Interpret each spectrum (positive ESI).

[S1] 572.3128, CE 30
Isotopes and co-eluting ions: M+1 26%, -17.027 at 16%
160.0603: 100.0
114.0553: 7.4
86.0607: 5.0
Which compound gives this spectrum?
The ion is C22H46N5O12+. Retention 591 s.
Ranked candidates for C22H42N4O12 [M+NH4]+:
[N-]=[N+]=NCCOCCOCCOCCOCCOCCOCCOCCOCCNC(=O)COCC(=O)O 0.19
none of these 0.81
Assigned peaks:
86.0607: C4H8NO+
114.0553: C5H8NO2+
160.0603: C6H10NO4+

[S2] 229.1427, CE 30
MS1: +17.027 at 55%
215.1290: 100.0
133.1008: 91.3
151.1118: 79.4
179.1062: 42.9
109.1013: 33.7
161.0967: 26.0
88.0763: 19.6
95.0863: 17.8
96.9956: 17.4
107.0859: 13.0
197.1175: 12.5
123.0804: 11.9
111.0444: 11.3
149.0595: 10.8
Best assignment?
Ion C12H21O4+, likely [M+H]+ of C12H20O4; structure open. Retention 593 s.
Assigned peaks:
95.0863: C7H11+
107.0859: C8H11+
109.1013: C8H13+
111.0444: C6H7O2+
123.0804: C8H11O+
133.1008: C10H13+ loss of C2H8O4
149.0595: C9H9O2+ loss of C3H12O2
151.1118: C10H15O+ loss of C2H6O3
161.0967: C11H13O+ loss of CH8O3
197.1175: C11H17O3+ loss of CH4O
215.1290: C11H19O4+ loss of CH2

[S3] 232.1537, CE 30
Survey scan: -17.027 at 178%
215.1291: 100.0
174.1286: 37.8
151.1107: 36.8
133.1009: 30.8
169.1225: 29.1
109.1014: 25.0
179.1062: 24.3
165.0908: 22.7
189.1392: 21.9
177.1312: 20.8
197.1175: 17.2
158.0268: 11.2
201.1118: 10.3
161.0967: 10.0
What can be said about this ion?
Ion C11H22NO4+, likely [M+NH4]+ of C11H18O4; structure open. Retention 594 s.
Assigned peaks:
109.1014: C8H13+
133.1009: C10H13+ loss of CH9NO4
161.0967: C11H13O+ loss of H9NO3
165.0908: C10H13O2+ loss of CH9NO2
169.1225: C10H17O2+ loss of CH5NO2
197.1175: C11H17O3+ loss of H2O + NH3
215.1291: C11H19O4+ loss of NH3

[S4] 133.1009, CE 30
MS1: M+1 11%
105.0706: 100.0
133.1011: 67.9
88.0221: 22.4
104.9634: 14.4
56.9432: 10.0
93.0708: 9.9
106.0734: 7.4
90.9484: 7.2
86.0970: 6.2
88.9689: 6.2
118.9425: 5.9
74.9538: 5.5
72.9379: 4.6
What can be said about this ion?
The ion is C10H13+. Retention 596 s.
Assigned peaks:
93.0708: C7H9+ loss of C3H4
105.0706: C8H9+ loss of C2H4
133.1011: C10H13+ precursor

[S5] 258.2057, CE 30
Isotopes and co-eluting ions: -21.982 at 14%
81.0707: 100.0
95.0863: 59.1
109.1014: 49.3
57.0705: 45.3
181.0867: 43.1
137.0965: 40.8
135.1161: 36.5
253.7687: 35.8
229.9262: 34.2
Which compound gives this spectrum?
The ion is C14H28NO3+. Retention 604 s.
Assigned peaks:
57.0705: C4H9+
81.0707: C6H9+
95.0863: C7H11+
109.1014: C8H13+
137.0965: C9H13O+

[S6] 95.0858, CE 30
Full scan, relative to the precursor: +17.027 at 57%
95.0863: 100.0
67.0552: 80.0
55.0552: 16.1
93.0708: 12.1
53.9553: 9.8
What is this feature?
The ion is C7H11+. Retention 604 s.
Assigned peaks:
55.0552: C4H7+ loss of C3H4
67.0552: C5H7+ loss of C2H4
95.0863: C7H11+ precursor

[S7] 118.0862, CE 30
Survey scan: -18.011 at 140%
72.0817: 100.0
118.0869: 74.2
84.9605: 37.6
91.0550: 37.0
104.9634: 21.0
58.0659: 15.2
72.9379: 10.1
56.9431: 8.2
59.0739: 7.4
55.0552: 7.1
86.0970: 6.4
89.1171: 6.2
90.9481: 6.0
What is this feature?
The ion is C5H12NO2+. Class: Carboxylic acids and derivatives. Retention 604 s.
Assigned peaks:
55.0552: C4H7+ loss of CH5NO2
58.0659: C3H8N+ loss of C2H4O2
72.0817: C4H10N+ loss of CH2O2
118.0869: C5H12NO2+ precursor

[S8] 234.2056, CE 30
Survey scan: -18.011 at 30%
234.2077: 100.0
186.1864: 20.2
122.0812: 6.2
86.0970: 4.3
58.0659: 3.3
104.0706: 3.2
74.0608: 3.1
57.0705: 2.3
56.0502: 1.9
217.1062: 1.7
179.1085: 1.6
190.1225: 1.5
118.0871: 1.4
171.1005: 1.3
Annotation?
The ion is C12H28NO3+. Class: Organonitrogen compounds. Retention 606 s.
Assigned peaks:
56.0502: C3H6N+
57.0705: C4H9+
58.0659: C3H8N+
74.0608: C3H8NO+
86.0970: C5H12N+
104.0706: C4H10NO2+
118.0871: C5H12NO2+
122.0812: C4H12NO3+
186.1864: C11H24NO+ loss of CH4O2
234.2077: C12H28NO3+ precursor

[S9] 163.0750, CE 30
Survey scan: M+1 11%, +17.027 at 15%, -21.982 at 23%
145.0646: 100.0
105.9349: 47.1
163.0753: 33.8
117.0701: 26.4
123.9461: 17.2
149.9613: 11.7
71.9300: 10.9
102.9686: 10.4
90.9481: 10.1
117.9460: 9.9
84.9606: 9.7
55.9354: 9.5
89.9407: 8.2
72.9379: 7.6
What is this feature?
Ion C10H11O2+, likely [M+H]+ of C10H10O2; structure open. Retention 608 s.
Assigned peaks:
117.0701: C9H9+ loss of CH2O2
145.0646: C10H9O+ loss of H2O
163.0753: C10H11O2+ precursor

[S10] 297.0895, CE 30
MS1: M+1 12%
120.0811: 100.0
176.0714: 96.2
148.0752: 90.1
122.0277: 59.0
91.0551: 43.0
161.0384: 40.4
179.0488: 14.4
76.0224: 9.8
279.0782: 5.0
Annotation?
Ion C13H17N2O4S+, likely [M+H]+ of C13H16N2O4S; structure open. Class: Carboxylic acids and derivatives. Retention 610 s.
Ranked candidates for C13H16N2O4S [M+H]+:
O=C(Cc1ccccc1)NCC(=O)NC(CS)C(=O)O (in silico) 0.22
none of these 0.78
Assigned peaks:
76.0224: C2H6NS+
91.0551: C7H7+
120.0811: C8H10N+
122.0277: C3H8NO2S+
176.0714: C10H10NO2+
179.0488: C5H11N2O3S+

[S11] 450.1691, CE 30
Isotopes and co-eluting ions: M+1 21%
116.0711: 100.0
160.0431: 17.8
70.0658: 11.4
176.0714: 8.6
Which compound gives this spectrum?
The ion is C21H28N3O6S+. Class: Carboxylic acids and derivatives. Retention 611 s.
Assigned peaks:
70.0658: C4H8N+
116.0711: C5H10NO2+
160.0431: C6H10NO2S+
176.0714: C10H10NO2+

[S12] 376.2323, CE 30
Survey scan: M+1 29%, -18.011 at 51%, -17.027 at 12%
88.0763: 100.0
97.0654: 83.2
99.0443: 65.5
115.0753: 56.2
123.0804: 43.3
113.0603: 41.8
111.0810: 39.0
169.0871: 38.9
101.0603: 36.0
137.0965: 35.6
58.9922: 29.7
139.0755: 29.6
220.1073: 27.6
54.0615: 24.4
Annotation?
Ion formula probably C18H34NO7+. Retention 612 s.
Assigned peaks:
88.0763: C4H10NO+
97.0654: C6H9O+
99.0443: C5H7O2+
101.0603: C5H9O2+
111.0810: C7H11O+
113.0603: C6H9O2+
115.0753: C6H11O2+
123.0804: C8H11O+
137.0965: C9H13O+
139.0755: C8H11O2+
169.0871: C9H13O3+

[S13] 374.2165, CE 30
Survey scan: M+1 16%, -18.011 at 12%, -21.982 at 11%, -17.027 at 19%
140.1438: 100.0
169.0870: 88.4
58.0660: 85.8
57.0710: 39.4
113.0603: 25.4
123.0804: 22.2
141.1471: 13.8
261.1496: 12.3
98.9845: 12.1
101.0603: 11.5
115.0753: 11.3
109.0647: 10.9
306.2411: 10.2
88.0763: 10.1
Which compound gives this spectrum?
The ion is C18H32NO7+. Retention 615 s.
Assigned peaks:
57.0710: C4H9+
101.0603: C5H9O2+
109.0647: C7H9O+
113.0603: C6H9O2+
115.0753: C6H11O2+
123.0804: C8H11O+
169.0870: C9H13O3+
261.1496: C16H21O3+

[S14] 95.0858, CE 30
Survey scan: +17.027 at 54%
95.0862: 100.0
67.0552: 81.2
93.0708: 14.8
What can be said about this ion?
The ion is C7H11+. Retention 632 s.
Assigned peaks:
67.0552: C5H7+ loss of C2H4
95.0862: C7H11+ precursor

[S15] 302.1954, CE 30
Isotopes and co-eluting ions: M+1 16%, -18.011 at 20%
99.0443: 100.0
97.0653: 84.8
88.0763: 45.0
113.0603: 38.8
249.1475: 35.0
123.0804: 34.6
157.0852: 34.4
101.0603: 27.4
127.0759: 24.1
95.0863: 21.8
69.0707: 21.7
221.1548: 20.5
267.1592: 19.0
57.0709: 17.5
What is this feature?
The ion is C15H28NO5+. Retention 644 s.
Assigned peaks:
57.0709: C4H9+
69.0707: C5H9+
95.0863: C7H11+
97.0653: C6H9O+
99.0443: C5H7O2+
101.0603: C5H9O2+
113.0603: C6H9O2+
123.0804: C8H11O+
127.0759: C7H11O2+
221.1548: C14H21O2+ loss of CH7NO3
267.1592: C15H23O4+ loss of H2O + NH3

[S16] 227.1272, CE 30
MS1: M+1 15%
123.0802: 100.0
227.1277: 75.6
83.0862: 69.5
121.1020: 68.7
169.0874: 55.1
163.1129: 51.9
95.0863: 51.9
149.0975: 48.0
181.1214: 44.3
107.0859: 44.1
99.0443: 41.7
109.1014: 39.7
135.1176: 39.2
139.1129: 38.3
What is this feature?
The ion is C12H19O4+. Possibly formed in the source. Retention 646 s.
Assigned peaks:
83.0862: C6H11+
95.0863: C7H11+
99.0443: C5H7O2+
107.0859: C8H11+
109.1014: C8H13+
121.1020: C9H13+
123.0802: C8H11O+
135.1176: C10H15+ loss of C2H4O4
139.1129: C9H15O+ loss of C3H4O3
149.0975: C10H13O+ loss of C2H6O3
163.1129: C11H15O+ loss of CH2O2 + H2O
169.0874: C9H13O3+ loss of C3H6O
227.1277: C12H19O4+ precursor

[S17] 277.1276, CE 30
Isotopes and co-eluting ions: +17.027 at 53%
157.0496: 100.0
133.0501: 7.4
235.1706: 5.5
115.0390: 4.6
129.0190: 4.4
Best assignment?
Triethyl citrate, C12H20O7, [M+H]+, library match (level 2). SMILES CCOC(=O)CC(O)(CC(=O)OCC)C(=O)OCC. Class: Carboxylic acids and derivatives. Retention 647 s.
Assigned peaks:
115.0390: C5H7O3+
129.0190: C5H5O4+
133.0501: C5H9O4+
157.0496: C7H9O4+

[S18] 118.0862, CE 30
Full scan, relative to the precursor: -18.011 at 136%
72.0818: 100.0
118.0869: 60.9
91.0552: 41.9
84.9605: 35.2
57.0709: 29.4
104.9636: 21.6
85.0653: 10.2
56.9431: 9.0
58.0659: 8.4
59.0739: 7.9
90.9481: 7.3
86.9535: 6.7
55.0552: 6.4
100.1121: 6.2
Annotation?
The ion is C5H12NO2+. Class: Carboxylic acids and derivatives. Retention 653 s.
Assigned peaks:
55.0552: C4H7+ loss of CH5NO2
57.0709: C4H9+ loss of CH3NO2
58.0659: C3H8N+ loss of C2H4O2
72.0818: C4H10N+ loss of CH2O2
118.0869: C5H12NO2+ precursor

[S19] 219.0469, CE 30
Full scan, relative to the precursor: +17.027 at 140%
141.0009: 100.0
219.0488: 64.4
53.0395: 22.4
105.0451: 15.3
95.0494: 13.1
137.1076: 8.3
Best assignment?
C12H10O2S, seen as [M+H]+; assigned to Diphenylsulfone, O=S(=O)(c1ccccc1)c1ccccc1. Class: Benzene and substituted derivatives. Retention 656 s.
Ranked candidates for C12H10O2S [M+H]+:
Diphenylsulfone, O=S(=O)(c1ccccc1)c1ccccc1 0.92
none of these 0.08
Assigned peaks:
53.0395: C4H5+
95.0494: C6H7O+
141.0009: C6H5O2S+ from *S(=O)(=O)c1ccccc1
219.0488: C12H11O2S+ precursor

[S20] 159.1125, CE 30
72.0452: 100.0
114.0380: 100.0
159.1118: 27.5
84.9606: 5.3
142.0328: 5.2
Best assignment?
Ion C7H15N2O2+, likely [M+H]+ of C7H14N2O2; structure open. Retention 660 s.
Ranked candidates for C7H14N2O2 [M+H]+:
N,N-dimethylmorpholine-4-carboxamide, CN(C)C(=O)N1CCOCC1 0.35
none of these 0.65
Assigned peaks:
72.0452: C3H6NO+ loss of C4H9NO
159.1118: C7H15N2O2+ precursor

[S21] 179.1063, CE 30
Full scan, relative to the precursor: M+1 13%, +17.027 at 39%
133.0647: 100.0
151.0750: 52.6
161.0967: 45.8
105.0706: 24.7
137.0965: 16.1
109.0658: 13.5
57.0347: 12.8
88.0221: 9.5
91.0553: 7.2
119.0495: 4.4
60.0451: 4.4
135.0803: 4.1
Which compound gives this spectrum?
Ion C11H15O2+, likely [M+H]+ of C11H14O2; structure open. Retention 671 s.
Assigned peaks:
57.0347: C3H5O+
91.0553: C7H7+ loss of C4H8O2
105.0706: C8H9+ loss of C3H6O2
109.0658: C7H9O+ loss of C4H6O
119.0495: C8H7O+ loss of C3H8O
133.0647: C9H9O+ loss of C2H6O
135.0803: C9H11O+ loss of C2H4O
137.0965: C9H13O+ loss of C2H2O
151.0750: C9H11O2+ loss of C2H4
161.0967: C11H13O+ loss of H2O

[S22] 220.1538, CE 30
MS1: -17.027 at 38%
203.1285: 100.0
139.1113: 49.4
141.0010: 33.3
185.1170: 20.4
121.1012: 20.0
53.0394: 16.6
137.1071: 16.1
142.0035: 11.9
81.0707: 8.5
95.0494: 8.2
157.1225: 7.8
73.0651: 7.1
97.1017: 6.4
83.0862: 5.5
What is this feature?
Ion C10H22NO4+, likely [M+NH4]+ of C10H18O4; structure open. Retention 672 s.
Ranked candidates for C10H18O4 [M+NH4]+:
Sebacic acid, O=C(O)CCCCCCCCC(=O)O 0.06
none of these 0.94
Assigned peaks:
53.0394: C4H5+
73.0651: C4H9O+
81.0707: C6H9+
83.0862: C6H11+
95.0494: C6H7O+
97.1017: C7H13+
121.1012: C9H13+ loss of CH9NO4
139.1113: C9H15O+ loss of CH7NO3
157.1225: C9H17O2+ loss of CH5NO2
185.1170: C10H17O3+ loss of H2O + NH3
203.1285: C10H19O4+ loss of NH3

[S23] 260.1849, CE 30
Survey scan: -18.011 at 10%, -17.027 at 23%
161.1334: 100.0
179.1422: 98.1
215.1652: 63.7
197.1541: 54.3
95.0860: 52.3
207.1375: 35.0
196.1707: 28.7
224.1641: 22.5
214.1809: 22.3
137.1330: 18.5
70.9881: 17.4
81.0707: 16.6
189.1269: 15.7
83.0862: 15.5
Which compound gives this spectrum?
The ion is C13H26NO4+. Retention 672 s.
Assigned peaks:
81.0707: C6H9+
83.0862: C6H11+
95.0860: C7H11+
137.1330: C10H17+
161.1334: C12H17+ loss of CH9NO4
196.1707: C12H22NO+ loss of CH2O2 + H2O
197.1541: C12H21O2+ loss of CH5NO2
214.1809: C12H24NO2+ loss of CH2O2
215.1652: C12H23O3+ loss of CH3NO

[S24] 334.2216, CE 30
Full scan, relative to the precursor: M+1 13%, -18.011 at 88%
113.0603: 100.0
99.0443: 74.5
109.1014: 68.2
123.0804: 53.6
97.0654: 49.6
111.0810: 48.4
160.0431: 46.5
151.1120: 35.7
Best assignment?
Ion formula probably C16H32NO6+. Retention 673 s.
Assigned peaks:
97.0654: C6H9O+
99.0443: C5H7O2+
109.1014: C8H13+
111.0810: C7H11O+
113.0603: C6H9O2+
123.0804: C8H11O+
151.1120: C10H15O+

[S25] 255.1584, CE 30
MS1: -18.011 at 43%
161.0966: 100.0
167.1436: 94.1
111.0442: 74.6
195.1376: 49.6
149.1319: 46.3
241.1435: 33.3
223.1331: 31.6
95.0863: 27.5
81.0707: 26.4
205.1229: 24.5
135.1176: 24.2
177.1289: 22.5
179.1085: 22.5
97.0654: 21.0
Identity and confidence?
The ion is C14H23O4+. Retention 680 s.
Assigned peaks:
81.0707: C6H9+
95.0863: C7H11+
97.0654: C6H9O+
111.0442: C6H7O2+
135.1176: C10H15+
161.0966: C11H13O+ loss of C3H10O3
167.1436: C11H19O+ loss of C3H4O3
177.1289: C12H17O+ loss of C2H6O3
205.1229: C13H17O2+ loss of CH6O2
223.1331: C13H19O3+ loss of CH4O
241.1435: C13H21O4+ loss of CH2

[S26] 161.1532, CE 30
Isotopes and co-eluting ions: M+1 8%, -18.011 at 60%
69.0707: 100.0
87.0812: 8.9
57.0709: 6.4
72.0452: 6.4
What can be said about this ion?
The ion is C9H21O2+. This ion alone may not settle the call. Retention 684 s.
Assigned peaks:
57.0709: C4H9+
69.0707: C5H9+ loss of C4H12O2
87.0812: C5H11O+ loss of C4H10O

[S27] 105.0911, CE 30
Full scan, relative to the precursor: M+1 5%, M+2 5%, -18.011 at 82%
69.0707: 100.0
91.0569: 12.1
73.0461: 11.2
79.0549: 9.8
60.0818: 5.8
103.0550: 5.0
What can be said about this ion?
Ion C5H13O2+, likely [M+H]+ of C5H12O2; structure open. Class: Organooxygen compounds. Retention 685 s.
Ranked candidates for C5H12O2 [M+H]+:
neopentyl glycol, CC(C)(CO)CO 0.35
1,5-Pentanediol, OCCCCCO 0.06
CC(O)CC(C)O 0.03
3-methylbutane-1,2-diol, CC(C)C(O)CO 0.03
pentane-1,2-diol, CCCC(O)CO 0.03
none of these 0.50
Assigned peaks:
69.0707: C5H9+ loss of 2 H2O

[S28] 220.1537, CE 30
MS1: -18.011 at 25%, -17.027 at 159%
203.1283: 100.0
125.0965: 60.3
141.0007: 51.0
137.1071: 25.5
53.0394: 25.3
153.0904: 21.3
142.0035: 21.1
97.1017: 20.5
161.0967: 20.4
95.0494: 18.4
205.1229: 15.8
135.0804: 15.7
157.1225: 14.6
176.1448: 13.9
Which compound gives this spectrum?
Ion C10H22NO4+, likely [M+NH4]+ of C10H18O4; structure open. Retention 702 s.
Ranked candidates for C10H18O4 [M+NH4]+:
COC(=O)CCCCCCCC(=O)O 0.11
Sebacic acid, O=C(O)CCCCCCCCC(=O)O 0.06
none of these 0.83
Assigned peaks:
53.0394: C4H5+
95.0494: C6H7O+
97.1017: C7H13+
125.0965: C8H13O+ loss of C2H9NO3
135.0804: C9H11O+ loss of CH11NO3
157.1225: C9H17O2+ loss of CH5NO2
203.1283: C10H19O4+ loss of NH3

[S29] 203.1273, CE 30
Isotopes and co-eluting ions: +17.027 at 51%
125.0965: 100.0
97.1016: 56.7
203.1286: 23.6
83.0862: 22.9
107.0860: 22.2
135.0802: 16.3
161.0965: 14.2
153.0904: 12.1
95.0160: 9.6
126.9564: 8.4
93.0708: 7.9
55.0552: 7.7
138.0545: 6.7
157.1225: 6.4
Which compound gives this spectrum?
The ion is C10H19O4+. Possibly formed in the source. Retention 703 s.
Assigned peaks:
55.0552: C4H7+
83.0862: C6H11+
93.0708: C7H9+
97.1016: C7H13+
107.0860: C8H11+ loss of C2H8O4
125.0965: C8H13O+ loss of C2H6O3
135.0802: C9H11O+ loss of CH8O3
157.1225: C9H17O2+ loss of CH2O2
203.1286: C10H19O4+ precursor

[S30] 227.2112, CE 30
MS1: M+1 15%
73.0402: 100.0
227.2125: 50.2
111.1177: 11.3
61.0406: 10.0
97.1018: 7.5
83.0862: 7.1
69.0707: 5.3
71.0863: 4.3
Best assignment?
The ion is C13H27N2O+. Retention 705 s.
Assigned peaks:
69.0707: C5H9+
71.0863: C5H11+
73.0402: C2H5N2O+
83.0862: C6H11+
97.1018: C7H13+
111.1177: C8H15+
227.2125: C13H27N2O+ precursor

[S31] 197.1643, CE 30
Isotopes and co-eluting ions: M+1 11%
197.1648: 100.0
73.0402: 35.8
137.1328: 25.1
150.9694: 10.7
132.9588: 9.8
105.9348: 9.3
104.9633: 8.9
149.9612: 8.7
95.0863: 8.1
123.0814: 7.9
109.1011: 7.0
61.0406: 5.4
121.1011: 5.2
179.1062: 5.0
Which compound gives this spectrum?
Ion C11H21N2O+, likely [M+H]+ of C11H20N2O; structure open. Retention 706 s.
Ranked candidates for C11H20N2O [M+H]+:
CC(C)=CCCC(C)=CCNC(N)=O (in silico) 0.06
7,7,9-trimethyl-1-oxa-3-azaspiro[4.5]dec-2-en-2-amine, CC1CC(C)(C)CC2(CN=C(N)O2)C1 0.05
none of these 0.89
Assigned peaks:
73.0402: C2H5N2O+
95.0863: C7H11+
109.1011: C8H13+ loss of C3H8N2O
121.1011: C9H13+ loss of C2H8N2O
123.0814: C8H11O+ loss of C3H10N2
137.1328: C10H17+ loss of CH4N2O
197.1648: C11H21N2O+ precursor

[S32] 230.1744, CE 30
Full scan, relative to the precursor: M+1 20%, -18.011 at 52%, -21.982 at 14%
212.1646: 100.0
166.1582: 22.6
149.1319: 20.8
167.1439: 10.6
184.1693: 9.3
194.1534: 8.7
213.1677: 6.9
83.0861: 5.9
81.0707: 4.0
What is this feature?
Ion C12H24NO3+, likely [M+H]+ of C12H23NO3; structure open. Retention 710 s.
Ranked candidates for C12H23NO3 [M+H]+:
12-amino-12-oxododecanoic acid, NC(=O)CCCCCCCCCCC(=O)O (in silico) 0.21
none of these 0.79
Assigned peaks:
81.0707: C6H9+
83.0861: C6H11+
167.1439: C11H19O+ loss of CH5NO2
184.1693: C11H22NO+ loss of CH2O2
212.1646: C12H22NO2+ loss of H2O

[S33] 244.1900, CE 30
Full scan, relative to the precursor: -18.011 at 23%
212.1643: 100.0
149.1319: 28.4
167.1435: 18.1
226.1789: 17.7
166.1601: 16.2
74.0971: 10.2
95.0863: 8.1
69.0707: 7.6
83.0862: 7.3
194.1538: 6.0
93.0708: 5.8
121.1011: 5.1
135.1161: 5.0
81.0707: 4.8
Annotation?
Ion C13H26NO3+, likely [M+H]+ of C13H25NO3; structure open. Class: Fatty Acyls. Retention 711 s.
Assigned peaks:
69.0707: C5H9+
74.0971: C4H12N+
81.0707: C6H9+
83.0862: C6H11+
93.0708: C7H9+
95.0863: C7H11+
121.1011: C9H13+
166.1601: C11H20N+ loss of C2H6O3
167.1435: C11H19O+ loss of C2H7NO2
194.1538: C12H20NO+ loss of CH6O2
212.1643: C12H22NO2+ loss of CH4O

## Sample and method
Organism or sample type: Homo sapiens
MS platform: Agilent 6545 QTOF
Preparation in this study: Cells washed with PBS, extracted with ice-cold 80% methanol by freeze-thaw cycles, lyophilized; reversed-phase C18 LC with Agilent 6545 QTOF, m/z 100-1200, DDA MS/MS.
Sample: extract: 80% methanol; genotype: KDM2B knockdown (shKDM2B); material: breast cancer cells; strain: MDA-MB-231; chromatography: Reversed phase; Agilent InfityLab Poroshell 120 SB-C18 (100 x 2.1mm, 2.7um)
Title: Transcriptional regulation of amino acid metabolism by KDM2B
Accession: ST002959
